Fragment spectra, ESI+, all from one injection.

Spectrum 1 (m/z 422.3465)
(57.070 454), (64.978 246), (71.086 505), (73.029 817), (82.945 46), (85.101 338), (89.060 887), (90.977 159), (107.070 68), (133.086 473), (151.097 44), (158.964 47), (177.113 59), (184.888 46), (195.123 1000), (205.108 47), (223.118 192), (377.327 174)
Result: Ion C22H48NO6+, likely [M+NH4]+ of C22H44O6; structure open. Likely class: Carboxylic acids and derivatives. Retention time: 7.5 min.
Structure candidates for C22H44O6 [M+NH4]+, most likely first: CCCCCCCCCCCCCOCCOCCOCCOCCOC=O (in silico) 20%; none of these 80%
Annotated peaks: 57.070 C4H9+; 71.086 C5H11+; 73.029 C3H5O2+; 85.101 C6H13+; 107.070 C4H11O3+; 151.097 C6H15O4+; 195.123 C8H19O5+; 205.108 C9H17O5+; 223.118 C9H19O6+; 377.327 C21H45O5+ loss of CH3NO

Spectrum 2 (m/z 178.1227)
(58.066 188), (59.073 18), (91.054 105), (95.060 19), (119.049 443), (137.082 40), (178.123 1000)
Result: The ion is C11H16NO+. Likely class: Benzene and substituted derivatives. Retention time: 7.4 min.
Structure candidates for C11H16NO [M]+, most likely first: (3-formylphenyl)methyl-trimethylazanium, C[N+](C)(C)Cc1cccc(C=O)c1 18%; (2-formylphenyl)methyl-trimethylazanium, C[N+](C)(C)Cc1ccccc1C=O 18%; trimethyl(phenacyl)azanium, C[N+](C)(C)CC(=O)c1ccccc1 16%; (4-formylphenyl)methyl-trimethylazanium, C[N+](C)(C)Cc1ccc(C=O)cc1 4%; none of these 44%
Annotated peaks: 58.066 C3H8N+; 91.054 C7H7+ loss of C4H9NO; 119.049 C8H7O+ loss of C3H9N; 178.123 precursor

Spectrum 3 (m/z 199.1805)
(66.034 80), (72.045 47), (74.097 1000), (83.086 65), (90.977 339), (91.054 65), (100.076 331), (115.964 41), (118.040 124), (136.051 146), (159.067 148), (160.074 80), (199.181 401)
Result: Ion C11H23N2O+, likely [M+H]+ of C11H22N2O; structure open. Retention time: 7.1 min.
Structure candidates for C11H22N2O [M+H]+, most likely first: 3-cyclohexyl-1,1-diethylurea, CCN(CC)C(=O)NC1CCCCC1 42%; 3-(cyclopentylmethyl)-1,1-diethylurea, CCN(CC)C(=O)NCC1CCCC1 5%; none of these 53%
Annotated peaks: 66.034 C4H4N+; 72.045 C3H6NO+; 74.097 C4H12N+; 83.086 C6H11+; 91.054 C7H7+; 100.076 C5H10NO+ loss of C6H13N; 199.181 precursor

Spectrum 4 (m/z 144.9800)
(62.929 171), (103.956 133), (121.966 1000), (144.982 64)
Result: Unknown. Retention time: 7.5 min.

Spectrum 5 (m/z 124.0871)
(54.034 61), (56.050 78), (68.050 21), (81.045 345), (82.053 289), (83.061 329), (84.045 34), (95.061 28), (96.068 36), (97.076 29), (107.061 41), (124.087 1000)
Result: The ion is C6H10N3+. Retention time: 6.8 min.
Annotated peaks: 54.034 C3H4N+ loss of C3H6N2; 56.050 C3H6N+ loss of C3H4N2; 68.050 C4H6N+ loss of C2H4N2; 81.045 C4H5N2+ loss of C2H5N; 83.061 C4H7N2+ loss of C2H3N; 95.061 C5H7N2+ loss of CH3N; 97.076 C5H9N2+ loss of HCN; 107.061 C6H7N2+ loss of NH3; 124.087 precursor

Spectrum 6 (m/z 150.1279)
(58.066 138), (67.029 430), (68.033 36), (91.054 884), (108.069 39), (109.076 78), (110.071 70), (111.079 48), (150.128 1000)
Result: The ion is C10H16N+. Likely class: Benzene and substituted derivatives. Retention time: 7.5 min.
Annotated peaks: 58.066 C3H8N+ loss of C7H8; 91.054 C7H7+ loss of C3H9N; 150.128 precursor

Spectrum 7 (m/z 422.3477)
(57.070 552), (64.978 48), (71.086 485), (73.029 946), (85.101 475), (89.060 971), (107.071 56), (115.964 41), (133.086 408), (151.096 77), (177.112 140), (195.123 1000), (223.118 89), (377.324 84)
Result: Ion C22H48NO6+, likely [M+NH4]+ of C22H44O6; structure open. Likely class: Carboxylic acids and derivatives. Retention time: 6.9 min.
Structure candidates for C22H44O6 [M+NH4]+, most likely first: CCCCCCCCCCCCCOCCOCCOCCOCCOC=O (in silico) 20%; none of these 80%
Annotated peaks: 57.070 C4H9+; 71.086 C5H11+; 73.029 C3H5O2+; 85.101 C6H13+; 107.071 C4H11O3+; 151.096 C6H15O4+; 195.123 C8H19O5+; 223.118 C9H19O6+

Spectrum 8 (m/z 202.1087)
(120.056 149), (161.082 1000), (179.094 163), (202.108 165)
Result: The ion is C10H12N5+. Retention time: 7.4 min.
Annotated peaks: 120.056 C6H6N3+ loss of C4H6N2; 161.082 C8H9N4+ loss of C2H3N; 202.108 precursor

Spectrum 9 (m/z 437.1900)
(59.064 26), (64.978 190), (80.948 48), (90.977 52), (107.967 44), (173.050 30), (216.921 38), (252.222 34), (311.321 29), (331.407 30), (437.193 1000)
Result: Unknown. Retention time: 7.5 min.

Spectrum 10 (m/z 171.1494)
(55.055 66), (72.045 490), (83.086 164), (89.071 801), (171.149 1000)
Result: Ion C9H19N2O+, likely [M+H]+ of C9H18N2O; structure open. Retention time: 6.9 min.
Structure candidates for C9H18N2O [M+H]+, most likely first: 3-Cyclohexyl-1,1-dimethylurea, CN(C)C(=O)NC1CCCCC1 28%; none of these 72%
Annotated peaks: 55.055 C4H7+; 72.045 C3H6NO+ loss of C6H13N; 83.086 C6H11+ loss of C3H8N2O; 89.071 C3H9N2O+ loss of C6H10; 171.149 precursor

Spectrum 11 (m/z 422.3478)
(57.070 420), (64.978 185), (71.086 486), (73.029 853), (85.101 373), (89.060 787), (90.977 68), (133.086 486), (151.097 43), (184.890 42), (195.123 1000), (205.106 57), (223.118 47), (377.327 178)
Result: Ion C22H48NO6+, likely [M+NH4]+ of C22H44O6; structure open. Retention time: 7.3 min.
Structure candidates for C22H44O6 [M+NH4]+, most likely first: CCCCCCCCCCCCCOCCOCCOCCOCCOC=O (in silico) 20%; none of these 80%
Annotated peaks: 57.070 C4H9+; 71.086 C5H11+; 73.029 C3H5O2+; 85.101 C6H13+; 151.097 C6H15O4+; 195.123 C8H19O5+; 205.106 C9H17O5+; 223.118 C9H19O6+; 377.327 C21H45O5+ loss of CH3NO

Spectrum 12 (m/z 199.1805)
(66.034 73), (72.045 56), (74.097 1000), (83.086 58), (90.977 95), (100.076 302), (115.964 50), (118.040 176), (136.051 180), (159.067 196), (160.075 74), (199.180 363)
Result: Ion C11H23N2O+, likely [M+H]+ of C11H22N2O; structure open. Likely class: Organic carbonic acids and derivatives. Retention time: 6.8 min.
Structure candidates for C11H22N2O [M+H]+, most likely first: 3-cyclohexyl-1,1-diethylurea, CCN(CC)C(=O)NC1CCCCC1 42%; 3-(cyclopentylmethyl)-1,1-diethylurea, CCN(CC)C(=O)NCC1CCCC1 5%; none of these 53%
Annotated peaks: 66.034 C4H4N+; 72.045 C3H6NO+; 74.097 C4H12N+; 83.086 C6H11+; 100.076 C5H10NO+ loss of C6H13N; 199.180 precursor

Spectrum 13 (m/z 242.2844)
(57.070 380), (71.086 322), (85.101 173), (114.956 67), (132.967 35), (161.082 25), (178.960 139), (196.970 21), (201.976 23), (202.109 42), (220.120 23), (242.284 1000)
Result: The ion is C16H36N+. Retention time: 7.2 min.
Annotated peaks: 57.070 C4H9+; 71.086 C5H11+; 85.101 C6H13+; 242.284 precursor

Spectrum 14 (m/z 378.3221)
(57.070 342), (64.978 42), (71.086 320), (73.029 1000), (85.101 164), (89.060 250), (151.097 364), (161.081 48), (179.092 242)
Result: Ion C20H44NO5+, likely [M+NH4]+ of C20H40O5; structure open. Retention time: 6.9 min.
Structure candidates for C20H40O5 [M+NH4]+, most likely first: CCCCCCCCCCCCCOCCOCCOCCOC=O (in silico) 17%; none of these 83%
Annotated peaks: 57.070 C4H9+; 71.086 C5H11+; 73.029 C3H5O2+; 85.101 C6H13+; 151.097 C6H15O4+; 161.081 C7H13O4+; 179.092 C7H15O5+

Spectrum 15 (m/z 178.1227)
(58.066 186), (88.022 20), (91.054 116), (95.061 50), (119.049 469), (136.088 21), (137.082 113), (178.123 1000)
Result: The ion is C11H16NO+. Retention time: 7.2 min.
Structure candidates for C11H16NO [M]+, most likely first: trimethyl(phenacyl)azanium, C[N+](C)(C)CC(=O)c1ccccc1 45%; (4-formylphenyl)methyl-trimethylazanium, C[N+](C)(C)Cc1ccc(C=O)cc1 7%; trimethyl-(2-oxo-1-phenylethyl)azanium, C[N+](C)(C)C(C=O)c1ccccc1 4%; none of these 44%
Annotated peaks: 58.066 C3H8N+; 91.054 C7H7+ loss of C4H9NO; 119.049 C8H7O+ loss of C3H9N; 178.123 precursor

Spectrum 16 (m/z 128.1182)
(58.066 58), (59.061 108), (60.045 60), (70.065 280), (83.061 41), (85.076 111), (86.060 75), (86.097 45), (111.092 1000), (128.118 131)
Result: The ion is C6H14N3+. Retention time: 7.5 min.
Structure candidates for C6H13N3 [M+H]+, most likely first: 2-(2-methyl-4,5-dihydroimidazol-1-yl)ethanamine, CC1=NCCN1CCN 10%; none of these 90%
Annotated peaks: 58.066 C3H8N+ loss of C3H6N2; 59.061 C2H7N2+ loss of C4H7N; 70.065 C4H8N+ loss of C2H6N2; 83.061 C4H7N2+ loss of C2H7N; 85.076 C4H9N2+ loss of C2H5N; 86.097 C5H12N+ loss of CH2N2; 111.092 C6H11N2+ loss of NH3; 128.118 precursor

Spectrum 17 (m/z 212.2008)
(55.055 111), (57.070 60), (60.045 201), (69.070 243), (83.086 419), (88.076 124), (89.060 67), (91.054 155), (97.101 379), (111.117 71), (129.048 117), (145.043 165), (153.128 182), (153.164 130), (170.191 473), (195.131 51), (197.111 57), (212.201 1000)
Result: The ion is C13H26NO+. Retention time: 7.5 min.
Annotated peaks: 55.055 C4H7+; 57.070 C4H9+; 60.045 C2H6NO+; 69.070 C5H9+; 83.086 C6H11+; 88.076 C4H10NO+; 91.054 C7H7+; 97.101 C7H13+; 111.117 C8H15+; 153.128 C10H17O+ loss of C3H9N; 153.164 C11H21+ loss of C2H5NO; 170.191 C11H24N+ loss of C2H2O; 212.201 precursor

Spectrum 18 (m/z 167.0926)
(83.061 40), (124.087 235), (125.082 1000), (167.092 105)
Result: Ion C7H11N4O+, likely [M+H]+ of C7H10N4O; structure open. Likely class: Organonitrogen compounds. Retention time: 7.0 min.
Structure candidates for C7H10N4O [M+H]+, most likely first: CC(=O)Nc1nc(C)nc(C)n1 (in silico) 6%; CC(=O)Nc1nnc(C)c(C)n1 (in silico) 5%; N-[6-(methylamino)pyrimidin-4-yl]acetamide, CNc1cc(NC(C)=O)ncn1 4%; none of these 85%
Annotated peaks: 83.061 C4H7N2+ loss of C3H4N2O; 124.087 C6H10N3+ loss of HNCO; 125.082 C5H9N4+ loss of C2H2O; 167.092 precursor

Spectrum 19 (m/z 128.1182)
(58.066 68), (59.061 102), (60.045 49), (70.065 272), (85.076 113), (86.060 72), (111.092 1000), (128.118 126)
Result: The ion is C6H14N3+. Retention time: 7.1 min.
Structure candidates for C6H13N3 [M+H]+, most likely first: 2-(2-methyl-4,5-dihydroimidazol-1-yl)ethanamine, CC1=NCCN1CCN 10%; none of these 90%
Annotated peaks: 58.066 C3H8N+ loss of C3H6N2; 59.061 C2H7N2+ loss of C4H7N; 70.065 C4H8N+ loss of C2H6N2; 85.076 C4H9N2+ loss of C2H5N; 111.092 C6H11N2+ loss of NH3; 128.118 precursor

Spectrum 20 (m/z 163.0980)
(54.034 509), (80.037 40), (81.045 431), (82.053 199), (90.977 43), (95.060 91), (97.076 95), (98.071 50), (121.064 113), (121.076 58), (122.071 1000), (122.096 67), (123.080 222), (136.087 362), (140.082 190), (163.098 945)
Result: The ion is C8H11N4+. Retention time: 7.4 min.
Annotated peaks: 54.034 C3H4N+; 81.045 C4H5N2+ loss of C4H6N2; 95.060 C5H7N2+ loss of C3H4N2; 97.076 C5H9N2+ loss of C3H2N2; 98.071 C4H8N3+ loss of C4H3N; 121.064 C6H7N3+•; 121.076 C7H9N2+ loss of CH2N2; 122.071 C6H8N3+ loss of C2H3N; 123.080 C6H9N3+•; 136.087 C7H10N3+ loss of HCN; 163.098 precursor

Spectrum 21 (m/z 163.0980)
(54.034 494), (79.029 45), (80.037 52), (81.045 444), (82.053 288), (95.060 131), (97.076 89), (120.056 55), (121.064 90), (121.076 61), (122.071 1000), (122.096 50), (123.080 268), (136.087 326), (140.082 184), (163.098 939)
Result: The ion is C8H11N4+. Retention time: 7.1 min.
Annotated peaks: 54.034 C3H4N+; 79.029 C4H3N2+ loss of C4H8N2; 81.045 C4H5N2+ loss of C4H6N2; 95.060 C5H7N2+ loss of C3H4N2; 97.076 C5H9N2+ loss of C3H2N2; 120.056 C6H6N3+ loss of C2H5N; 121.076 C7H9N2+ loss of CH2N2; 122.071 C6H8N3+ loss of C2H3N; 123.080 C6H9N3+•; 136.087 C7H10N3+ loss of HCN; 163.098 precursor

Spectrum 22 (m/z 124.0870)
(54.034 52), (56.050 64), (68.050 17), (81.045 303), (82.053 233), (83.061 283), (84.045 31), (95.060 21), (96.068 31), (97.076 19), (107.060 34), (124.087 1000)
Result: The ion is C6H10N3+. Retention time: 7.0 min.
Annotated peaks: 54.034 C3H4N+ loss of C3H6N2; 56.050 C3H6N+ loss of C3H4N2; 68.050 C4H6N+ loss of C2H4N2; 81.045 C4H5N2+ loss of C2H5N; 83.061 C4H7N2+ loss of C2H3N; 95.060 C5H7N2+ loss of CH3N; 97.076 C5H9N2+ loss of HCN; 107.060 C6H7N2+ loss of NH3; 124.087 precursor

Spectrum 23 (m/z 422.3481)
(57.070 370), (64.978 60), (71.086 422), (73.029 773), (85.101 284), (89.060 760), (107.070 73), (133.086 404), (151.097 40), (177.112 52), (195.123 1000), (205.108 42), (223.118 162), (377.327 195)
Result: Ion C22H48NO6+, likely [M+NH4]+ of C22H44O6; structure open. Retention time: 7.1 min.
Structure candidates for C22H44O6 [M+NH4]+, most likely first: CCCCCCCCCCCCCOCCOCCOCCOCCOC=O (in silico) 20%; none of these 80%
Annotated peaks: 57.070 C4H9+; 71.086 C5H11+; 73.029 C3H5O2+; 85.101 C6H13+; 107.070 C4H11O3+; 151.097 C6H15O4+; 195.123 C8H19O5+; 205.108 C9H17O5+; 223.118 C9H19O6+; 377.327 C21H45O5+ loss of CH3NO

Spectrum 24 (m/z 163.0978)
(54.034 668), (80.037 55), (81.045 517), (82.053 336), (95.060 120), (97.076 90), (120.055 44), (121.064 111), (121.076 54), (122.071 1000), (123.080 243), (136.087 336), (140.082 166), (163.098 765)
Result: The ion is C8H11N4+. Retention time: 7.0 min.
Annotated peaks: 54.034 C3H4N+; 81.045 C4H5N2+ loss of C4H6N2; 95.060 C5H7N2+ loss of C3H4N2; 97.076 C5H9N2+ loss of C3H2N2; 120.055 C6H6N3+ loss of C2H5N; 121.064 C6H7N3+•; 121.076 C7H9N2+ loss of CH2N2; 122.071 C6H8N3+ loss of C2H3N; 123.080 C6H9N3+•; 136.087 C7H10N3+ loss of HCN; 163.098 precursor

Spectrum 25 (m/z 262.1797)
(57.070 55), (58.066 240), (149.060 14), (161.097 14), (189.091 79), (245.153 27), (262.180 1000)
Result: The ion is C16H24NO2+. Retention time: 7.3 min.
Annotated peaks: 57.070 C4H9+; 58.066 C3H8N+; 149.060 C9H9O2+; 189.091 C12H13O2+ loss of C4H11N; 245.153 C16H21O2+ loss of NH3; 262.180 precursor

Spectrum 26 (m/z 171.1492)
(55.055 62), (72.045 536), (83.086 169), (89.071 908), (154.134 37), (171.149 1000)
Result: Ion C9H19N2O+, likely [M+H]+ of C9H18N2O; structure open. Retention time: 7.1 min.
Structure candidates for C9H18N2O [M+H]+, most likely first: 3-Cyclohexyl-1,1-dimethylurea, CN(C)C(=O)NC1CCCCC1 28%; none of these 72%
Annotated peaks: 55.055 C4H7+; 72.045 C3H6NO+ loss of C6H13N; 83.086 C6H11+ loss of C3H8N2O; 89.071 C3H9N2O+ loss of C6H10; 171.149 precursor

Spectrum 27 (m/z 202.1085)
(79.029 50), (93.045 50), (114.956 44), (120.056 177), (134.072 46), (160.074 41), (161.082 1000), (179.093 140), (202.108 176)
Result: The ion is C10H12N5+. Retention time: 7.2 min.
Annotated peaks: 79.029 C4H3N2+; 93.045 C5H5N2+; 120.056 C6H6N3+ loss of C4H6N2; 134.072 C7H8N3+ loss of C3H4N2; 161.082 C8H9N4+ loss of C2H3N; 202.108 precursor

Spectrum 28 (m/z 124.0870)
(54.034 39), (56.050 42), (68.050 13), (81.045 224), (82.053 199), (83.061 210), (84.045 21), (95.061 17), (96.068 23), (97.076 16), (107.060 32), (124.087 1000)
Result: The ion is C6H10N3+. Retention time: 7.2 min.
Annotated peaks: 54.034 C3H4N+ loss of C3H6N2; 56.050 C3H6N+ loss of C3H4N2; 68.050 C4H6N+ loss of C2H4N2; 81.045 C4H5N2+ loss of C2H5N; 83.061 C4H7N2+ loss of C2H3N; 95.061 C5H7N2+ loss of CH3N; 97.076 C5H9N2+ loss of HCN; 107.060 C6H7N2+ loss of NH3; 124.087 precursor

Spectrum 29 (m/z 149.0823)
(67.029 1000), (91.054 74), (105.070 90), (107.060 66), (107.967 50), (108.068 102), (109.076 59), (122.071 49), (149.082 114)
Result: The ion is C7H9N4+. Retention time: 7.1 min.
Annotated peaks: 67.029 C3H3N2+ loss of C4H6N2; 107.060 C6H7N2+ loss of CH2N2; 108.068 C6H8N2+•; 109.076 C6H9N2+ loss of CN2; 122.071 C6H8N3+ loss of HCN; 149.082 precursor

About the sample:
Species: Homo sapiens
Acquired on: Q Exactive
Sample metadata: run type: standard; method: C18 positive ESI, Q Exactive; material: standard mix of compounds
Study: Amerindians UrbanizationGradient
